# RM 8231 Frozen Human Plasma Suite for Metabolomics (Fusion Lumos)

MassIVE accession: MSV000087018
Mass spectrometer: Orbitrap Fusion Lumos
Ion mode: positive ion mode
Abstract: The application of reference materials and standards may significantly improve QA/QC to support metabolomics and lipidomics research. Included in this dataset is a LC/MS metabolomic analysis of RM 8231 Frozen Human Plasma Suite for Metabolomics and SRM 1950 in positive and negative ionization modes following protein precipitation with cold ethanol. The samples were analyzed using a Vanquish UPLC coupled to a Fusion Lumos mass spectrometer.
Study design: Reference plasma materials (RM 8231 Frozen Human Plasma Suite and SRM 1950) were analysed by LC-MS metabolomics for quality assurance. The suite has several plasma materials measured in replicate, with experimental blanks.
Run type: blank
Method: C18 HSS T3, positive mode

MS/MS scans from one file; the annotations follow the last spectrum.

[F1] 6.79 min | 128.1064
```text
70.065 (100) C4H8N+ (C3H6O lost)
100.075 (76) C5H10NO+ (C2H4 lost)
82.065 (50) C5H8N+ (C2H6O lost)
55.054 (12) C4H7+ (C3H7NO lost)
110.059 (9)
128.106 (8) C7H14NO+ precursor
67.041 (8)
80.049 (6) C5H6N+ (C2H8O lost)
68.049 (5) C4H6N+ (C3H8O lost)
83.072 (5)
53.038 (5) C4H5+ (C3H9NO lost)
57.044 (5)
86.059 (4) C4H8NO+ (C3H6 lost)
54.033 (4) C3H4N+ (C4H10O lost)
```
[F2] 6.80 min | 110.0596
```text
110.059 (100) C6H8NO+ precursor
82.064 (41) C5H8N+ (CO lost)
67.041 (35)
65.038 (21) C5H5+ (CH3NO lost)
55.054 (13) C4H7+ (C2HNO lost)
80.049 (12) C5H6N+ (CH2O lost)
92.049 (7) C6H6N+ (H2O lost)
96.044 (5) C5H6NO+ (CH2 lost)
68.049 (5) C4H6N+ (C2H2O lost)
55.017 (5) C3H3O+ (C3H5N lost)
95.036 (4) C5H5NO+•
53.038 (4) C4H5+ (C2H3NO lost)
54.034 (4) C3H4N+ (C3H4O lost)
55.029 (4)
56.049 (2) C3H6N+ (C3H2O lost)
64.996 (2)
81.057 (2)
54.042 (2)
68.057 (2)
59.930 (2)
81.033 (2) C5H5O+ (CH3N lost)
80.057 (2)
83.049 (2) C5H7O+ (HCN lost)
```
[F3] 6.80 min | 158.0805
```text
158.080 (100) C7H12NO3+ precursor
98.059 (65) C5H8NO+ (C2H4O2 lost)
70.065 (37) C4H8N+ (C3H4O3 lost)
112.075 (34) C6H10NO+ (CH2O2 lost)
84.044 (31) C4H6NO+ (C3H6O2 lost)
56.049 (27) C3H6N+
84.080 (20) C5H10N+ (C2H2O3 lost)
143.072 (19)
86.059 (19) C4H8NO+ (C3H4O2 lost)
68.049 (19) C4H6N+ (C3H6O3 lost)
100.075 (18) C5H10NO+ (C2H2O2 lost)
71.049 (17) C4H7O+ (C3H5NO2 lost)
102.054 (15) C4H8NO2+ (C3H4O lost)
81.033 (13) C5H5O+ (C2H7NO2 lost)
55.054 (13) C4H7+
58.065 (13) C3H8N+
84.959 (11)
130.064 (11)
140.070 (9) C7H10NO2+ (H2O lost)
129.985 (9)
110.059 (9) C6H8NO+ (CH4O2 lost)
82.065 (8) C5H8N+ (C2H4O3 lost)
94.064 (8) C6H8N+ (CH2O2 + H2O lost)
57.069 (8) C4H9+
83.049 (7) C5H7O+ (C2H5NO2 lost)
128.070 (7) C6H10NO2+ (CH2O lost)
56.964 (7)
102.091 (7) C5H12NO+ (C2O2 lost)
```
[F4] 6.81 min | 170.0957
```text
170.096 (100) C12H12N+ precursor
93.057 (88) C6H7N+•
92.049 (46) C6H6N+ (C6H6 lost)
124.075 (19)
152.070 (15)
142.085 (13)
110.059 (12)
70.065 (11) C4H8N+
96.044 (11)
96.080 (9)
80.049 (9) C5H6N+ (C7H6 lost)
98.059 (9)
82.064 (8) C5H8N+ (C7H4 lost)
134.059 (8)
106.064 (8) C7H8N+ (C5H4 lost)
126.054 (7)
65.038 (7) C5H5+
94.064 (6) C6H8N+ (C6H4 lost)
108.044 (6)
115.054 (6) C9H7+ (C3H5N lost)
86.059 (6)
153.069 (6) C12H9+ (NH3 lost)
56.049 (6) C3H6N+
55.054 (6) C4H7+
128.070 (5)
79.054 (5) C6H7+ (C6H5N lost)
84.044 (5)
53.038 (5) C4H5+
```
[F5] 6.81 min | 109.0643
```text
53.038 (100) C4H5+ (C3H4O lost)
67.054 (99) C5H7+ (C2H2O lost)
81.069 (63) C6H9+ (CO lost)
109.064 (56) C7H9O+ precursor
79.054 (52) C6H7+ (CH2O lost)
94.041 (49) C6H6O+•
81.033 (45) C5H5O+ (C2H4 lost)
55.054 (31) C4H7+ (C3H2O lost)
95.048 (29) C6H7O+ (CH2 lost)
65.038 (21) C5H5+ (C2H4O lost)
55.017 (18) C3H3O+ (C4H6 lost)
80.049 (17)
91.054 (15) C7H7+ (H2O lost)
105.044 (13)
66.046 (12)
95.015 (11)
51.023 (8) C4H3+ (C3H6O lost)
69.069 (8)
77.038 (7) C6H5+ (CH4O lost)
68.049 (5)
82.064 (5)
107.049 (5)
```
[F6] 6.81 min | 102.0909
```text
56.049 (100) C3H6N+ (C2H6O lost)
60.044 (42) C2H6NO+ (C3H6 lost)
85.028 (20)
58.065 (18) C3H8N+ (C2H4O lost)
102.091 (17) C5H12NO+ precursor
55.054 (14) C4H7+ (CH5NO lost)
87.067 (13)
57.033 (10) C3H5O+ (C2H7N lost)
74.059 (9) C3H8NO+ (C2H4 lost)
72.080 (9) C4H10N+ (CH2O lost)
56.964 (8)
59.073 (7)
71.951 (6)
72.044 (5) C3H6NO+ (C2H6 lost)
87.993 (5)
84.044 (5)
```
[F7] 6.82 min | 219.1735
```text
219.174 (100) C15H23O+ precursor
203.142 (60) C14H19O+ (CH4 lost)
84.959 (32)
56.964 (30)
93.069 (24) C7H9+
121.100 (22) C9H13+ (C6H10O lost)
107.085 (18) C8H11+
95.048 (17) C6H7O+
81.069 (15) C6H9+
67.054 (15) C5H7+
79.054 (14) C6H7+
119.085 (13) C9H11+
135.116 (13) C10H15+ (C5H8O lost)
133.100 (9) C10H13+ (C5H10O lost)
131.085 (8) C10H11+ (C5H12O lost)
55.054 (8) C4H7+
91.054 (8) C7H7+
95.085 (8) C7H11+
57.070 (8) C4H9+
105.069 (7) C8H9+
161.131 (7) C12H17+ (C3H6O lost)
98.975 (7)
131.001 (7)
112.990 (6)
159.080 (6)
158.994 (6)
158.928 (5)
177.006 (5)
```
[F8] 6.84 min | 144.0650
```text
98.059 (100) C5H8NO+ (CH2O2 lost)
70.065 (55) C4H8N+ (C2H2O3 lost)
98.096 (43)
144.065 (36) C6H10NO3+ precursor
88.039 (35) C3H6NO2+ (C3H4O lost)
56.049 (28) C3H6N+ (C3H4O3 lost)
69.069 (27) C5H9+ (CHNO3 lost)
84.044 (22) C4H6NO+ (C2H4O2 lost)
126.054 (12) C6H8NO2+ (H2O lost)
129.995 (12)
55.054 (11) C4H7+ (C2H3NO3 lost)
96.044 (11) C5H6NO+ (CH4O2 lost)
116.106 (7)
60.044 (6) C2H6NO+ (C4H4O2 lost)
115.053 (6)
68.049 (6) C4H6N+ (C2H4O3 lost)
111.984 (5)
86.096 (5)
53.038 (5) C4H5+ (C2H5NO3 lost)
84.080 (5)
80.049 (5) C5H6N+ (CH2O2 + H2O lost)
69.033 (5) C4H5O+ (C2H5NO2 lost)
81.033 (4) C5H5O+ (CH5NO2 lost)
86.060 (4) C4H8NO+ (C2H2O2 lost)
```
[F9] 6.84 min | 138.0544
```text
138.054 (100) C7H8NO2+ precursor
110.059 (78) C6H8NO+ (CO lost)
94.028 (54) C5H4NO+ (C2H4O lost)
120.044 (28) C7H6NO+ (H2O lost)
80.049 (24) C5H6N+ (C2H2O2 lost)
96.044 (24) C5H6NO+ (C2H2O lost)
82.065 (22) C5H8N+ (C2O2 lost)
94.064 (17) C6H8N+ (CO2 lost)
65.038 (16) C5H5+ (C2H3NO2 lost)
92.049 (15) C6H6N+ (CH2O2 lost)
68.049 (9) C4H6N+ (C3H2O2 lost)
67.054 (8) C5H7+ (C2HNO2 lost)
126.054 (7)
56.049 (7) C3H6N+ (C4H2O2 lost)
109.051 (7)
55.054 (7) C4H7+ (C3HNO2 lost)
83.060 (6)
93.056 (6)
95.072 (6)
112.039 (6) C5H6NO2+ (C2H2 lost)
96.080 (6)
67.041 (6)
69.044 (6)
53.038 (5) C4H5+ (C3H3NO2 lost)
110.096 (5)
120.080 (5)
123.043 (4)
108.044 (4) C6H6NO+ (CH2O lost)
```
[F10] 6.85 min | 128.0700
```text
70.065 (100) C4H8N+ (C2H2O2 lost)
100.075 (68) C5H10NO+ (CO lost)
82.064 (47) C5H8N+ (CH2O2 lost)
128.070 (32) C6H10NO2+ precursor
55.054 (13) C4H7+ (C2H3NO2 lost)
67.041 (9)
110.059 (8) C6H8NO+ (H2O lost)
68.049 (6) C4H6N+ (C2H4O2 lost)
83.072 (6)
80.049 (5) C5H6N+ (CH4O2 lost)
53.038 (5) C4H5+ (C2H5NO2 lost)
57.044 (5)
```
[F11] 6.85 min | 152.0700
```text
152.070 (100) C8H10NO2+ precursor
110.059 (92) C6H8NO+ (C2H2O lost)
124.075 (77) C7H10NO+ (CO lost)
106.064 (62) C7H8N+ (CH2O2 lost)
134.059 (60) C8H8NO+ (H2O lost)
80.049 (47) C5H6N+ (C3H4O2 lost)
101.949 (45)
79.054 (41) C6H7+ (C2H3NO2 lost)
96.044 (41) C5H6NO+ (C3H4O lost)
96.080 (33) C6H10N+ (C2O2 lost)
108.044 (33) C6H6NO+ (C2H4O lost)
82.064 (25) C5H8N+ (C3H2O2 lost)
107.048 (24) C7H7O+ (CH3NO lost)
106.003 (23)
109.051 (21) C6H7NO+•
119.959 (20)
68.049 (18) C4H6N+ (C4H4O2 lost)
124.039 (16) C6H6NO2+ (C2H4 lost)
95.059 (16)
95.048 (14) C6H7O+ (C2H3NO lost)
71.951 (14)
120.020 (14) C7H4O2+•
87.993 (13)
65.038 (13) C5H5+ (C3H5NO2 lost)
94.064 (13) C6H8N+ (C2H2O2 lost)
67.054 (13) C5H7+ (C3H3NO2 lost)
92.049 (13) C6H6N+ (C2H4O2 lost)
81.033 (12) C5H5O+ (C3H5NO lost)
```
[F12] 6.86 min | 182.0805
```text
154.085 (100) C8H12NO2+ (CO lost)
55.934 (39)
84.959 (38)
136.075 (35) C8H10NO+ (CH2O2 lost)
126.090 (34) C7H12NO+ (C2O2 lost)
182.079 (31) C9H12NO3+ precursor
150.026 (28)
80.049 (26) C5H6N+
83.072 (24)
91.955 (19)
90.947 (18)
122.060 (17) C7H8NO+ (C2H4O2 lost)
164.042 (16)
108.080 (16) C7H10N+ (C2H2O3 lost)
56.965 (14)
94.064 (14) C6H8N+ (C3H4O3 lost)
68.049 (13) C4H6N+
164.070 (12) C9H10NO2+ (H2O lost)
136.111 (12)
140.070 (12) C7H10NO2+ (C2H2O lost)
85.963 (12)
112.075 (11) C6H10NO+ (C3H2O2 lost)
119.950 (10)
67.054 (10) C5H7+
70.065 (9) C4H8N+
108.044 (9) C6H6NO+ (C3H6O2 lost)
55.054 (9) C4H7+
84.080 (9) C5H10N+ (C4H2O3 lost)
```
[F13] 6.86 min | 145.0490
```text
99.043 (100) C5H7O2+ (CH2O2 lost)
71.049 (58) C4H7O+ (C2H2O3 lost)
53.038 (44) C4H5+ (C2H4O4 lost)
55.017 (36) C3H3O+ (C3H6O3 lost)
57.033 (20) C3H5O+ (C3H4O3 lost)
84.959 (19)
81.033 (18) C5H5O+ (CH2O2 + H2O lost)
83.012 (17) C4H3O2+ (C2H6O2 lost)
56.964 (17)
127.038 (14) C6H7O3+ (H2O lost)
85.028 (14) C4H5O2+ (C2H4O2 lost)
71.012 (6) C3H3O2+ (C3H6O2 lost)
69.033 (6) C4H5O+ (C2H4O3 lost)
101.023 (6) C4H5O3+ (C2H4O lost)
145.049 (5) C6H9O4+ precursor
130.981 (5)
```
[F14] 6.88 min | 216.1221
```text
216.122 (100) C10H18NO4+ precursor
198.111 (83) C10H16NO3+ (H2O lost)
126.090 (75) C7H12NO+ (C3H6O3 lost)
70.065 (25) C4H8N+
71.049 (23) C4H7O+
84.080 (22) C5H10N+
84.959 (18)
170.096 (11)
81.033 (8) C5H5O+
56.964 (8)
110.059 (7) C6H8NO+
111.043 (7) C6H7O2+
154.085 (7) C8H12NO2+ (C2H6O2 lost)
82.065 (7) C5H8N+
55.054 (6) C4H7+
129.054 (6) C6H9O3+ (C4H9NO lost)
188.091 (5) C8H14NO4+ (C2H4 lost)
83.048 (5) C5H7O+
98.060 (5) C5H8NO+
96.031 (4)
86.060 (4) C4H8NO+
```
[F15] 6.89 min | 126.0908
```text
80.049 (100) C5H6N+ (C2H6O lost)
108.044 (28)
126.091 (23) C7H12NO+ precursor
53.038 (20) C4H5+ (C3H7NO lost)
84.044 (16) C4H6NO+ (C3H6 lost)
83.072 (13)
56.049 (13) C3H6N+ (C4H6O lost)
70.065 (13) C4H8N+ (C3H4O lost)
81.033 (8) C5H5O+ (C2H7N lost)
55.054 (7) C4H7+ (C3H5NO lost)
98.059 (7) C5H8NO+ (C2H4 lost)
68.049 (5) C4H6N+ (C3H6O lost)
69.057 (5)
82.064 (5) C5H8N+ (C2H4O lost)
```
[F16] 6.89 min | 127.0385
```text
127.038 (100) C6H7O3+ precursor
55.017 (58) C3H3O+ (C3H4O2 lost)
53.038 (35) C4H5+ (C2H2O3 lost)
71.049 (18) C4H7O+ (C2O2 lost)
81.033 (16) C5H5O+ (CH2O2 lost)
109.028 (10) C6H5O2+ (H2O lost)
99.043 (9) C5H7O2+ (CO lost)
57.033 (7) C3H5O+ (C3H2O2 lost)
62.929 (6)
113.018 (4)
55.054 (4) C4H7+ (C2O3 lost)
81.069 (2)
```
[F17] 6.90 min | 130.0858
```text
84.080 (100) C5H10N+ (CH2O2 lost)
84.044 (45) C4H6NO+ (C2H6O lost)
56.049 (23) C3H6N+ (C3H6O2 lost)
55.054 (22) C4H7+ (C2H5NO2 lost)
130.085 (12) C6H12NO2+ precursor
72.080 (7) C4H10N+ (C2H2O2 lost)
102.091 (5) C5H12NO+ (CO lost)
70.065 (5) C4H8N+ (C2H4O2 lost)
67.054 (5) C5H7+ (CH5NO2 lost)
82.064 (4) C5H8N+ (CH4O2 lost)
```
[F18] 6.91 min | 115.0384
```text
115.038 (100) C5H7O3+ precursor
59.049 (77) C3H7O+ (C2O2 lost)
87.043 (47) C4H7O2+ (CO lost)
69.033 (40) C4H5O+ (CH2O2 lost)
55.017 (37) C3H3O+ (C2H4O2 lost)
89.038 (30)
65.038 (16)
69.069 (16)
55.054 (12)
64.927 (11)
56.964 (9)
97.028 (8) C5H5O2+ (H2O lost)
87.007 (7) C3H3O3+ (C2H4 lost)
83.012 (6) C4H3O2+ (CH4O lost)
70.065 (6)
70.028 (6)
69.052 (5)
83.048 (4)
53.038 (4) C4H5+ (CH2O3 lost)
73.028 (4) C3H5O2+ (C2H2O lost)
73.064 (3)
63.023 (3)
72.044 (3)
```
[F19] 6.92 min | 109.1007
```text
53.038 (100) C4H5+ (C4H8 lost)
67.054 (89) C5H7+ (C3H6 lost)
81.069 (57) C6H9+ (C2H4 lost)
79.054 (53) C6H7+ (C2H6 lost)
94.041 (45)
81.033 (42)
95.048 (31)
55.054 (28) C4H7+ (C4H6 lost)
109.100 (26) C8H13+ precursor
65.038 (24) C5H5+ (C3H8 lost)
55.017 (17)
66.046 (15)
80.049 (12)
91.054 (11)
105.044 (11)
77.038 (11)
95.015 (9)
69.069 (8) C5H9+ (C3H4 lost)
51.023 (8) C4H3+ (C4H10 lost)
68.049 (7)
107.049 (5)
59.930 (4)
82.064 (4)
```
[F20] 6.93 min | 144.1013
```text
98.059 (100) C5H8NO+ (C2H6O lost)
70.065 (54) C4H8N+ (C3H6O2 lost)
98.096 (51) C6H12N+ (CH2O2 lost)
88.039 (36) C3H6NO2+ (C4H8 lost)
56.049 (32) C3H6N+ (C4H8O2 lost)
69.069 (27) C5H9+ (C2H5NO2 lost)
84.044 (21) C4H6NO+ (C3H8O lost)
129.995 (16)
55.054 (14) C4H7+ (C3H7NO2 lost)
144.101 (11) C7H14NO2+ precursor
126.054 (10)
96.044 (8) C5H6NO+ (C2H8O lost)
116.106 (8) C6H14NO+ (CO lost)
86.096 (7) C5H12N+ (C2H2O2 lost)
68.049 (7) C4H6N+ (C3H8O2 lost)
115.053 (6)
84.080 (6) C5H10N+ (C2H4O2 lost)
53.038 (6) C4H5+ (C3H9NO2 lost)
86.059 (6) C4H8NO+ (C3H6O lost)
60.044 (6) C2H6NO+ (C5H8O lost)
55.017 (5) C3H3O+ (C4H11NO lost)
81.033 (5) C5H5O+ (C2H9NO lost)
69.033 (5) C4H5O+ (C3H9NO lost)
```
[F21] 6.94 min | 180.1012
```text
108.044 (100) C6H6NO+ (C4H8O lost)
180.101 (54) C10H14NO2+ precursor
106.064 (51) C7H8N+ (C3H6O2 lost)
134.059 (51) C8H8NO+ (C2H6O lost)
134.095 (46) C9H12N+ (CH2O2 lost)
152.070 (44) C8H10NO2+ (C2H4 lost)
80.049 (40) C5H6N+
79.054 (30) C6H7+
162.090 (18) C10H12NO+ (H2O lost)
94.064 (18) C6H8N+ (C4H6O2 lost)
84.959 (16)
110.059 (16) C6H8NO+ (C4H6O lost)
120.080 (14) C8H10N+ (C2H4O2 lost)
124.075 (13) C7H10NO+ (C3H4O lost)
138.054 (13) C7H8NO2+ (C3H6 lost)
69.033 (13) C4H5O+
68.049 (12) C4H6N+
96.044 (12) C5H6NO+ (C5H8O lost)
122.059 (11) C7H8NO+ (C3H6O lost)
55.054 (10) C4H7+
95.048 (10) C6H7O+ (C4H7NO lost)
138.091 (10) C8H12NO+ (C2H2O lost)
84.080 (10) C5H10N+ (C5H4O2 lost)
82.065 (10) C5H8N+ (C5H6O2 lost)
67.054 (9) C5H7+
152.106 (9) C9H14NO+ (CO lost)
123.055 (8)
53.038 (8) C4H5+
```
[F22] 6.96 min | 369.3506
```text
369.350 (100) C27H45+ precursor
147.116 (94) C11H15+
161.131 (74) C12H17+
95.085 (73) C7H11+
109.100 (67) C8H13+
81.069 (59) C6H9+
135.116 (56) C10H15+
83.085 (34) C6H11+
133.100 (34) C10H13+
121.100 (30) C9H13+
69.069 (30) C5H9+
107.085 (29) C8H11+
57.069 (27) C4H9+
149.131 (27) C11H17+
175.147 (26) C13H19+
105.069 (26) C8H9+
97.100 (25) C7H13+
119.085 (24) C9H11+
93.069 (23) C7H9+
123.116 (21) C9H15+
71.085 (21) C5H11+
67.054 (19) C5H7+
215.178 (18) C16H23+
201.163 (17) C15H21+
55.054 (16) C4H7+
189.163 (15) C14H21+
243.209 (13) C18H27+
203.178 (13) C15H23+
```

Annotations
F1 (128.1064): Ion formula C7H14NO+; adduct and structure open.
F2 (110.0596): Ion formula C6H8NO+; adduct and structure open. Confidence 1.00.
F3 (158.0805): Ion C7H12NO3+, likely [M+H]+ of C7H11NO3; structure open. Confidence 0.80.
F4 (170.0957): Ion formula C12H12N+; adduct and structure open. Class: Benzene and substituted derivatives. Confidence 1.00.
F5 (109.0643): Ion formula C7H9O+; adduct and structure open.
F6 (102.0909): Ion formula C5H12NO+; adduct and structure open. Confidence 1.00.
F7 (219.1735): Ion formula C15H23O+; adduct and structure open. Confidence 1.00.
Chance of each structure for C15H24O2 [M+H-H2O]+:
3,5-Di-tert-butyl-4-hydroxybenzyl alcohol, CC(C)(C)c1cc(CO)cc(C(C)(C)C)c1O (28%)
something else (72%)
F8 (144.0650): Ion formula C6H10NO3+; adduct and structure open.
F9 (138.0544): Ion formula C7H8NO2+; adduct and structure open. Confidence 0.99.
F10 (128.0700): Ion formula C6H10NO2+; adduct and structure open. Confidence 0.99.
F11 (152.0700): Ion formula C8H10NO2+; adduct and structure open. Confidence 0.99.
F12 (182.0805): Ion formula C9H12NO3+; adduct and structure open.
F13 (145.0490): Ion formula C6H9O4+; adduct and structure open. Confidence 1.00.
F14 (216.1221): Ion formula C10H18NO4+; adduct and structure open.
F15 (126.0908): Ion formula C7H12NO+; adduct and structure open. Confidence 0.99.
F16 (127.0385): Ion formula C6H7O3+; adduct and structure open. Confidence 0.99.
F17 (130.0858): Ion formula C6H12NO2+; adduct and structure open. Confidence 1.00.
F18 (115.0384): Ion C5H7O3+, likely [M+H]+ of C5H6O3; structure open. Confidence 0.94.
Chance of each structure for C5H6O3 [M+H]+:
CC1=C(O)C(=O)CO1 (7%)
2-methoxy-2H-furan-5-one, COC1C=CC(=O)O1 (4%)
3-methoxy-2(5h)-furanone, COC1=CCOC1=O (4%)
4-Methoxy-2(5H)-furanone, COC1=CC(=O)OC1 (4%)
something else (81%)
F19 (109.1007): Ion formula C8H13+; adduct and structure open. May be an in-source fragment. Confidence 0.99.
F20 (144.1013): Ion formula C7H14NO2+; adduct and structure open. Confidence 0.99.
F21 (180.1012): Ion formula C10H14NO2+; adduct and structure open. Confidence 0.99.
F22 (369.3506): Ion formula C27H45+; adduct and structure open. Class: Steroids and steroid derivatives.
